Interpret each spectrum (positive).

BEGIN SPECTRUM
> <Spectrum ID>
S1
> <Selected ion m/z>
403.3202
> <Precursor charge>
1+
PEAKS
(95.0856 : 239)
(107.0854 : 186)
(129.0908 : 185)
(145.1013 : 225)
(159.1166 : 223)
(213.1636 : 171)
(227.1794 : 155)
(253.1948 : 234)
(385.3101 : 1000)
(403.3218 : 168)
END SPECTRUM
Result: Composition C26H43O3+; not identified further. It comes off at 4.8 min.
Annotated peaks: 403.3218 precursor; 385.3101 C26H41O2+; 227.1794 C17H23+; 213.1636 C16H21+; 159.1166 C12H15+; 145.1013 C11H13+; 129.0908 C7H13O2+; 107.0854 C8H11+; 95.0856 C7H11+

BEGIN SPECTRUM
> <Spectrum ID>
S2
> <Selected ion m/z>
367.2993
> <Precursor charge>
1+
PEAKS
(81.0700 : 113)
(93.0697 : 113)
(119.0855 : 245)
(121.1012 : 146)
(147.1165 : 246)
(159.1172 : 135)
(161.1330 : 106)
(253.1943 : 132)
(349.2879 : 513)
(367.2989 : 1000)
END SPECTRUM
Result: Composition C26H39O+; not identified further. It comes off at 4.8 min.
Annotated peaks: 367.2989 precursor; 349.2879 C26H37+; 253.1943 C19H25+; 161.1330 C12H17+; 159.1172 C12H15+; 147.1165 C11H15+; 121.1012 C9H13+; 119.0855 C9H11+; 93.0697 C7H9+; 81.0700 C6H9+

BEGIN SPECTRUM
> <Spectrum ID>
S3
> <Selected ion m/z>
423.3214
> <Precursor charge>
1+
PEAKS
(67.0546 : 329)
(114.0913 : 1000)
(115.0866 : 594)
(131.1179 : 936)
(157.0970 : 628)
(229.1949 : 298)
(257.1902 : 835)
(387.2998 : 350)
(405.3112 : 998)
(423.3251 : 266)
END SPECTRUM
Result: C24H43N2O4+; most likely C24H42N2O4 as [M+H]+. No structure assigned. It comes off at 4.8 min.
Annotated peaks: 423.3251 precursor; 405.3112 C24H41N2O3+; 387.2998 C24H39N2O2+; 229.1949 C17H25+; 157.0970 C7H13N2O2+; 131.1179 C6H15N2O+; 115.0866 C5H11N2O+; 114.0913 C6H12NO+; 67.0546 C5H7+

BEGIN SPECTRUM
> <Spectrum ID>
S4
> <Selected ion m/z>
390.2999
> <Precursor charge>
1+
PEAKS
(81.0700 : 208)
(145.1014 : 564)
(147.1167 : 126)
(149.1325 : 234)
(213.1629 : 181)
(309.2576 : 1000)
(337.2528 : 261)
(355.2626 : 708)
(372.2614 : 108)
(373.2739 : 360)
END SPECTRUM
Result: Composition C24H40NO3+; not identified further. It comes off at 4.8 min.
Annotated peaks: 373.2739 C24H37O3+; 355.2626 C24H35O2+; 337.2528 C24H33O+; 309.2576 C23H33+; 213.1629 C16H21+; 149.1325 C11H17+; 147.1167 C11H15+; 145.1014 C11H13+; 81.0700 C6H9+

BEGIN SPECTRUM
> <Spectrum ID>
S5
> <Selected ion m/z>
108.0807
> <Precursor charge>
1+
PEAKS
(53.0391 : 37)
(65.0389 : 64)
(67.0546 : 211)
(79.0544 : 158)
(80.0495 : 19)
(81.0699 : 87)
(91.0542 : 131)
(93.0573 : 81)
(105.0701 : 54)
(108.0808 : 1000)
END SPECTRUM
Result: Composition C7H10N+; not identified further. It comes off at 4.9 min.
Annotated peaks: 108.0808 precursor; 93.0573 C6H7N+•; 91.0542 C7H7+; 81.0699 C6H9+; 80.0495 C5H6N+; 79.0544 C6H7+; 67.0546 C5H7+; 65.0389 C5H5+; 53.0391 C4H5+

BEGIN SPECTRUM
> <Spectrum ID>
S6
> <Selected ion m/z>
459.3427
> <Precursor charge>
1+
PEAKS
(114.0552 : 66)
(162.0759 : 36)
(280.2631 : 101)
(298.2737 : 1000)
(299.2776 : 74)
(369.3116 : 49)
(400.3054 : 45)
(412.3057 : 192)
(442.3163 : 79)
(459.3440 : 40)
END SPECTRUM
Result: Ion formula probably C24H47N2O6+. It comes off at 4.9 min.
Annotated peaks: 459.3440 precursor; 442.3163 C24H44NO6+; 412.3057 C23H42NO5+; 400.3054 C22H42NO5+; 369.3116 C21H41N2O3+; 298.2737 C18H36NO2+; 280.2631 C18H34NO+; 114.0552 C5H8NO2+

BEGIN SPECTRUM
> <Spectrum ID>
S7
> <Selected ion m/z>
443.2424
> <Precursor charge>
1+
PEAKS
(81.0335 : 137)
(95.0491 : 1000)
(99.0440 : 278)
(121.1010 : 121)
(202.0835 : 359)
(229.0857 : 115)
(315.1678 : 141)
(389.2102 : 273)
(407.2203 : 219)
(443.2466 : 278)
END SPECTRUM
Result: Composition C26H35O6+; not identified further. It comes off at 4.9 min.
Annotated peaks: 443.2466 precursor; 407.2203 C26H31O4+; 389.2102 C26H29O3+; 229.0857 C14H13O3+; 121.1010 C9H13+; 99.0440 C5H7O2+; 95.0491 C6H7O+; 81.0335 C5H5O+

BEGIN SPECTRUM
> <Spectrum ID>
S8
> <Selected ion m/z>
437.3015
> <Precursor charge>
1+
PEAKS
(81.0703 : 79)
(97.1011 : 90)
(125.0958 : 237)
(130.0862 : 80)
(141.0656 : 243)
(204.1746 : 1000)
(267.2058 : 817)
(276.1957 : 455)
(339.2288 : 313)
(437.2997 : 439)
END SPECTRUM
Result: Composition C24H41N2O5+; not identified further. It comes off at 4.9 min.
Annotated peaks: 437.2997 precursor; 339.2288 C18H31N2O4+; 276.1957 C17H26NO2+; 267.2058 C15H27N2O2+; 204.1746 C14H22N+; 141.0656 C6H9N2O2+; 130.0862 C6H12NO2+; 125.0958 C8H13O+; 97.1011 C7H13+; 81.0703 C6H9+

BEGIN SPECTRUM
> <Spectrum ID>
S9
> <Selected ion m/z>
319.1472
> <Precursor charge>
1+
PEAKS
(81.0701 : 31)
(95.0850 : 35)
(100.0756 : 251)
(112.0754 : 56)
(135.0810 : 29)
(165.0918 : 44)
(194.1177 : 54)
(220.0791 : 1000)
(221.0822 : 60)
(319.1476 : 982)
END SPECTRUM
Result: Ion formula probably C17H23N2O2S+. It comes off at 4.9 min.
Annotated peaks: 319.1476 precursor; 220.0791 C12H14NOS+; 194.1177 C11H16NO2+; 165.0918 C10H13O2+; 112.0754 C6H10NO+; 100.0756 C5H10NO+

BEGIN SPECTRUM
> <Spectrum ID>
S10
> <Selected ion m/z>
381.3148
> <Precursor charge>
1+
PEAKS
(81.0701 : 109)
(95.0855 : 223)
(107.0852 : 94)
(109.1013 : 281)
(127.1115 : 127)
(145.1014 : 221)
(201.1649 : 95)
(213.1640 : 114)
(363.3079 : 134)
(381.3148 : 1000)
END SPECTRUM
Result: Composition C27H41O+; not identified further. It comes off at 5.0 min.
Annotated peaks: 381.3148 precursor; 213.1640 C16H21+; 145.1014 C11H13+; 127.1115 C8H15O+; 109.1013 C8H13+; 107.0852 C8H11+; 95.0855 C7H11+; 81.0701 C6H9+

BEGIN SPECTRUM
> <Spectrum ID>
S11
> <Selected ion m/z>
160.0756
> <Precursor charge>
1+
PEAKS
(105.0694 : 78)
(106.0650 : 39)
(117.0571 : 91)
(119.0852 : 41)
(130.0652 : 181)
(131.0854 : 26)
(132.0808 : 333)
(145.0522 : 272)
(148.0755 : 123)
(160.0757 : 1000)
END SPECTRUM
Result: Composition C10H10NO+; not identified further. It comes off at 5.0 min.
Annotated peaks: 145.0522 C9H7NO+•; 132.0808 C9H10N+; 130.0652 C9H8N+; 117.0571 C8H7N+•; 106.0650 C7H8N+; 105.0694 C8H9+

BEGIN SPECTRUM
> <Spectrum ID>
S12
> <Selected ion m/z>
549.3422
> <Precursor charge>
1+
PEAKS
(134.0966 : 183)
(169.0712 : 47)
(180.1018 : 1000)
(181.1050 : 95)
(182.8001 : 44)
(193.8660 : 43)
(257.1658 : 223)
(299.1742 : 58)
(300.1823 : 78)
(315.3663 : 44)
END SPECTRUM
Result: Not annotated. It comes off at 5.0 min.

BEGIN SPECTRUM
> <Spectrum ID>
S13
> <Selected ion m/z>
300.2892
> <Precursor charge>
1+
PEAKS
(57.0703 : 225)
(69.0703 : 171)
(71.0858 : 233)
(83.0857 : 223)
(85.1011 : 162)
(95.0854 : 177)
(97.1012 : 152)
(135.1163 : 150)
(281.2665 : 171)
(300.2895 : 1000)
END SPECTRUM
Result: Composition C18H38NO2+; not identified further. It comes off at 5.1 min.
Annotated peaks: 300.2895 precursor; 135.1163 C10H15+; 97.1012 C7H13+; 95.0854 C7H11+; 85.1011 C6H13+; 83.0857 C6H11+; 71.0858 C5H11+; 69.0703 C5H9+; 57.0703 C4H9+

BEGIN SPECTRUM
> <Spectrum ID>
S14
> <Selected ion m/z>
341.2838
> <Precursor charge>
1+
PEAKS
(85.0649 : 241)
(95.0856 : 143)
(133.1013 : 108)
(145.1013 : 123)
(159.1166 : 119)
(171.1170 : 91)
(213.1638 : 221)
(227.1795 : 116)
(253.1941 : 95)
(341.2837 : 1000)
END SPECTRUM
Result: Composition C24H37O+; not identified further. Class: Steroids and steroid derivatives. It comes off at 5.1 min.
Annotated peaks: 341.2837 precursor; 253.1941 C19H25+; 227.1795 C17H23+; 213.1638 C16H21+; 171.1170 C13H15+; 159.1166 C12H15+; 145.1013 C11H13+; 133.1013 C10H13+; 95.0856 C7H11+; 85.0649 C5H9O+

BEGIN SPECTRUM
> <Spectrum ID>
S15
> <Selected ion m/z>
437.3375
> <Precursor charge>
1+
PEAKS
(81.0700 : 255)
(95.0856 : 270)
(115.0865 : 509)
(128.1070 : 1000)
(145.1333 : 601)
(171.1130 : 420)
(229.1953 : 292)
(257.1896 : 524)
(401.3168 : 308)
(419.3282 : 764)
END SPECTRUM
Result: C25H45N2O4+; most likely C25H44N2O4 as [M+H]+. No structure assigned. It comes off at 5.1 min.
Annotated peaks: 419.3282 C25H43N2O3+; 401.3168 C25H41N2O2+; 229.1953 C17H25+; 171.1130 C8H15N2O2+; 145.1333 C7H17N2O+; 128.1070 C7H14NO+; 115.0865 C5H11N2O+; 95.0856 C7H11+; 81.0700 C6H9+

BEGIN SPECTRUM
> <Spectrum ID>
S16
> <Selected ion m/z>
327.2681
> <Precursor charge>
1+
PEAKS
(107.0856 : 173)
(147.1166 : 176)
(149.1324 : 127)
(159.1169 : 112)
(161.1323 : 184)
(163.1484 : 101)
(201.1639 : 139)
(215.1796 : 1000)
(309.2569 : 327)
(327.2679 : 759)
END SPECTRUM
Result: Composition C23H35O+; not identified further. It comes off at 5.1 min.
Chance of each structure for C23H34O [M+H]+: C=C1C=CCC23CCC4C(CCC5CC(O)CCC54C)C2CCC13, p=0.07; C#CC(C)C1CCC2C3CC=C4CC(O)CCC4(C)C3CCC12C, p=0.06; CC1CC(O)CC2CCC3=C4CCC5CCCCC5C4=CCC3C12, p=0.03; not listed, p=0.84
Annotated peaks: 327.2679 precursor; 309.2569 C23H33+; 215.1796 C16H23+; 201.1639 C15H21+; 163.1484 C12H19+; 161.1323 C12H17+; 159.1169 C12H15+; 149.1324 C11H17+; 147.1166 C11H15+; 107.0856 C8H11+

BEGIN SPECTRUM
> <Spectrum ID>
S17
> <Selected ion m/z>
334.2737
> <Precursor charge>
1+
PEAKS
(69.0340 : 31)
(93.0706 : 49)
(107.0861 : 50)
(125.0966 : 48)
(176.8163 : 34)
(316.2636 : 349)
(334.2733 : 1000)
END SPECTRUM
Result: Composition C21H36NO2+; not identified further. It comes off at 5.1 min.
Chance of each structure: CC1CC2N(C)C(=O)CCC2(C)C2CCC3(C)CC(C)(O)CC3C12 as [M+H]+, p=0.14; Methylstenbolone, CC1=CC2(C)C(CCC3C2CCC2(C)C3CCC2(C)O)CC1=O as [M+NH4]+, p=0.05; CC(=O)N1CCC2C3CCC4CC(O)CCC4(C)C3CCC2(C)C1 as [M+H]+, p=0.03; not listed, p=0.78
Annotated peaks: 334.2733 precursor; 316.2636 C21H34NO+; 125.0966 C8H13O+; 107.0861 C8H11+; 93.0706 C7H9+; 69.0340 C4H5O+

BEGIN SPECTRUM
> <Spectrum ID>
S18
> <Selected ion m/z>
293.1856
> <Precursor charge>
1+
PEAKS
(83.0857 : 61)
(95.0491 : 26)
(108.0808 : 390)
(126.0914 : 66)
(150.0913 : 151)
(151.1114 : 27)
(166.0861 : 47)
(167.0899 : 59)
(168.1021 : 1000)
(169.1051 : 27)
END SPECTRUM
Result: Composition C16H25N2O3+; not identified further. It comes off at 5.1 min.
Annotated peaks: 168.1021 C9H14NO2+; 166.0861 C9H12NO2+; 150.0913 C9H12NO+; 126.0914 C7H12NO+; 108.0808 C7H10N+; 83.0857 C6H11+

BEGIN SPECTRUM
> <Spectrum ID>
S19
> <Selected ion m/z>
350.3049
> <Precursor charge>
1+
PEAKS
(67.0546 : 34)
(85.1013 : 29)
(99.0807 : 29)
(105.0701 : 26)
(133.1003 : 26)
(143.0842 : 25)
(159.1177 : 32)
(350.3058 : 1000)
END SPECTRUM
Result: Composition C22H40NO2+; not identified further. It comes off at 5.1 min.
Annotated peaks: 350.3058 precursor; 159.1177 C12H15+; 133.1003 C10H13+; 105.0701 C8H9+; 99.0807 C6H11O+; 85.1013 C6H13+; 67.0546 C5H7+

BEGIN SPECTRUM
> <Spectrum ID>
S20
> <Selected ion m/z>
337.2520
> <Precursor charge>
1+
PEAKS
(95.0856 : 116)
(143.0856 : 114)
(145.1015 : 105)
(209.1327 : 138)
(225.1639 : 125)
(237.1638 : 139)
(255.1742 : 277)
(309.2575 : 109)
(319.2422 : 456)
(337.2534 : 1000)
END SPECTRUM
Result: Composition C24H33O+; not identified further. It comes off at 5.2 min.
Annotated peaks: 337.2534 precursor; 319.2422 C24H31+; 309.2575 C23H33+; 255.1742 C18H23O+; 237.1638 C18H21+; 225.1639 C17H21+; 209.1327 C16H17+; 145.1015 C11H13+; 143.0856 C11H11+; 95.0856 C7H11+

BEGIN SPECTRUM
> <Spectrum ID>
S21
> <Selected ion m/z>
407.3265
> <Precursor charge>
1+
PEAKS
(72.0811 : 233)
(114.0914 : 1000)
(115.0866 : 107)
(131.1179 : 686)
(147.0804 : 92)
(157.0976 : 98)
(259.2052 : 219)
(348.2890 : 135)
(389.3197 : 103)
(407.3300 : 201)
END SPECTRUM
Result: C24H43N2O3+; most likely C24H42N2O3 as [M+H]+. No structure assigned. It comes off at 5.2 min.
Annotated peaks: 407.3300 precursor; 348.2890 C22H38NO2+; 259.2052 C18H27O+; 157.0976 C7H13N2O2+; 147.0804 C10H11O+; 131.1179 C6H15N2O+; 115.0866 C5H11N2O+; 114.0914 C6H12NO+; 72.0811 C4H10N+

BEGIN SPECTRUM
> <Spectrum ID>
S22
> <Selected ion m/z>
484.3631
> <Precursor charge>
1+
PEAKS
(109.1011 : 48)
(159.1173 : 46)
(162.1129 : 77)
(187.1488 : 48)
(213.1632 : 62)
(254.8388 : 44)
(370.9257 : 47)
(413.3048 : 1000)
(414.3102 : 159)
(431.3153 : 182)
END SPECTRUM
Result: C27H50NO6+; most likely C27H46O6 as [M+NH4]+. No structure assigned. It comes off at 5.2 min.
Chance of each structure for C27H46O6 [M+NH4]+: CC(CCC(O)C(C)C(=O)O)C1CCC2C3C(O)CC4CC(O)CCC4(C)C3CC(O)C12C, p=0.13; CC(CCCC(C)(O)C(=O)O)C1CCC2C3C(O)CC4CC(O)CCC4(C)C3CC(O)C12C, p=0.11; CC(CCC(O)C(C)C(=O)O)C1C(O)CC2C3C(O)CC4CC(O)CCC4(C)C3CCC21C, p=0.03; not listed, p=0.73
Annotated peaks: 431.3153 C27H43O4+; 413.3048 C27H41O3+; 213.1632 C16H21+; 187.1488 C14H19+; 162.1129 C7H16NO3+; 159.1173 C12H15+; 109.1011 C8H13+

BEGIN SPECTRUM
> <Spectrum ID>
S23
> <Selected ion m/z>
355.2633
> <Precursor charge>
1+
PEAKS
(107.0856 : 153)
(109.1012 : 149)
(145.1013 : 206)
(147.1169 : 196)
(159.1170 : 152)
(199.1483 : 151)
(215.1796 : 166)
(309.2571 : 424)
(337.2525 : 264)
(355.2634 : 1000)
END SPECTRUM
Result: Neutral formula C24H38O4 ([M+H-2H2O]+); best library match 12-Ketolithocholic acid, SMILES CC(CCC(=O)O)C1CCC2C3CCC4CC(O)CCC4(C)C3CC(=O)C12C. It comes off at 5.2 min.
Annotated peaks: 355.2634 precursor; 337.2525 C24H33O+; 309.2571 C23H33+; 215.1796 C16H23+; 199.1483 C15H19+; 159.1170 C12H15+; 147.1169 C11H15+; 145.1013 C11H13+; 109.1012 C8H13+; 107.0856 C8H11+

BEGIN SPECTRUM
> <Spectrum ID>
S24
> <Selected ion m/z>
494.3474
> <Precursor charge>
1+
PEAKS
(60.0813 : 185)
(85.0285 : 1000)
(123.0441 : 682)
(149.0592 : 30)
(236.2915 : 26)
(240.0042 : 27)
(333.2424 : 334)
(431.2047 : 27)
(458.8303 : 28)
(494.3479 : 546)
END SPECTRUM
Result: CAR 21:4;O2, C28H47NO6, [M+H]+; acylcarnitine by its class-specific fragments. It comes off at 5.3 min.
Annotated peaks: 494.3479 precursor; 333.2424 C21H33O3+; 123.0441 C7H7O2+; 85.0285 C4H5O2+; 60.0813 C3H10N+

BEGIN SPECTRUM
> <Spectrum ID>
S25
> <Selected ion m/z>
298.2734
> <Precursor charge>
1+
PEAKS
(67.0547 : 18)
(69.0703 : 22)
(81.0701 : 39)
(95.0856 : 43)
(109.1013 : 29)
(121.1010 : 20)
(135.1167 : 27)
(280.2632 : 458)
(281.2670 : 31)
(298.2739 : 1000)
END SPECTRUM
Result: Composition C18H36NO2+; not identified further. It comes off at 5.3 min.
Annotated peaks: 298.2739 precursor; 280.2632 C18H34NO+; 135.1167 C10H15+; 121.1010 C9H13+; 109.1013 C8H13+; 95.0856 C7H11+; 81.0701 C6H9+; 69.0703 C5H9+; 67.0547 C5H7+

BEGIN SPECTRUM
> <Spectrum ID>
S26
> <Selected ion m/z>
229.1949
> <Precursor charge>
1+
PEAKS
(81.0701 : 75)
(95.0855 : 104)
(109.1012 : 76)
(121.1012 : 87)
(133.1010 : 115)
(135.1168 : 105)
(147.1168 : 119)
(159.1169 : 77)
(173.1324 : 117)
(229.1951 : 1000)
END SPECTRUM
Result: Composition C17H25+; not identified further. It comes off at 5.3 min.
Annotated peaks: 229.1951 precursor; 173.1324 C13H17+; 159.1169 C12H15+; 147.1168 C11H15+; 135.1168 C10H15+; 133.1010 C10H13+; 121.1012 C9H13+; 109.1012 C8H13+; 95.0855 C7H11+; 81.0701 C6H9+

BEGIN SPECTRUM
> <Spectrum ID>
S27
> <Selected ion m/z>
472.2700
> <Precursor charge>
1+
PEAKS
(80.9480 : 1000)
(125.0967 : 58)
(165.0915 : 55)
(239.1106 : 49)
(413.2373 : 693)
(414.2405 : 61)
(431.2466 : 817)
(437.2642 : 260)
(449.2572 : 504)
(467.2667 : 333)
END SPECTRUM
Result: Unknown. It comes off at 5.4 min.

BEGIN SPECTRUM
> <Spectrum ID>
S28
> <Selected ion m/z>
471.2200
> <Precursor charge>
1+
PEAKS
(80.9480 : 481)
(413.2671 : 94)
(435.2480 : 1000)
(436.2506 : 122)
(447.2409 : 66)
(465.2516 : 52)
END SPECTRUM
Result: Not annotated. It comes off at 5.4 min.

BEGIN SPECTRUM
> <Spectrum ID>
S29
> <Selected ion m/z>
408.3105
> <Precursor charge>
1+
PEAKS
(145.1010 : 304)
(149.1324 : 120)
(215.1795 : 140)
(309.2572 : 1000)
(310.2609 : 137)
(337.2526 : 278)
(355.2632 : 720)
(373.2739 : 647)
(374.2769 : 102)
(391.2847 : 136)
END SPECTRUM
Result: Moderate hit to 12-Ketolithocholic acid, CC(CCC(=O)O)C1CCC2C3CCC4CC(O)CCC4(C)C3CC(=O)C12C; C24H38O4 as [M+NH4]+. The formula is firmer than the structure. It comes off at 5.4 min.
Annotated peaks: 391.2847 C24H39O4+; 373.2739 C24H37O3+; 355.2632 C24H35O2+; 337.2526 C24H33O+; 309.2572 C23H33+; 215.1795 C16H23+; 149.1324 C11H17+; 145.1010 C11H13+

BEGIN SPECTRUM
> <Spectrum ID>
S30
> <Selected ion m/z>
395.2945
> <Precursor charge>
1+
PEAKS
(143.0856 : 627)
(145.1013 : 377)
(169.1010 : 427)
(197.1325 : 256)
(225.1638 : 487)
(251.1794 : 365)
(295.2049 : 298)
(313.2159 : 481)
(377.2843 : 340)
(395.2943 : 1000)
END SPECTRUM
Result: Composition C27H39O2+; not identified further. It comes off at 5.5 min.
Annotated peaks: 395.2943 precursor; 377.2843 C27H37O+; 313.2159 C21H29O2+; 295.2049 C21H27O+; 251.1794 C19H23+; 225.1638 C17H21+; 197.1325 C15H17+; 169.1010 C13H13+; 145.1013 C11H13+; 143.0856 C11H11+

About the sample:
Sample origin: Homo sapiens
Instrument: Q Exactive
Study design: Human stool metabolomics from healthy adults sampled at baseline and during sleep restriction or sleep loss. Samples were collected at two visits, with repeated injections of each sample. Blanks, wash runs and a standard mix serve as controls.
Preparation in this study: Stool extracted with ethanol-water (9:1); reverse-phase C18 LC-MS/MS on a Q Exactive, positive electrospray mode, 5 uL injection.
Extract: ethanol-water (9:1)
Material: stool
Time: visit 1
Treatment: sleep restriction/sleep loss
Method: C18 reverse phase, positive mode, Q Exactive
Data set: ONR Primary - Stool
Accession: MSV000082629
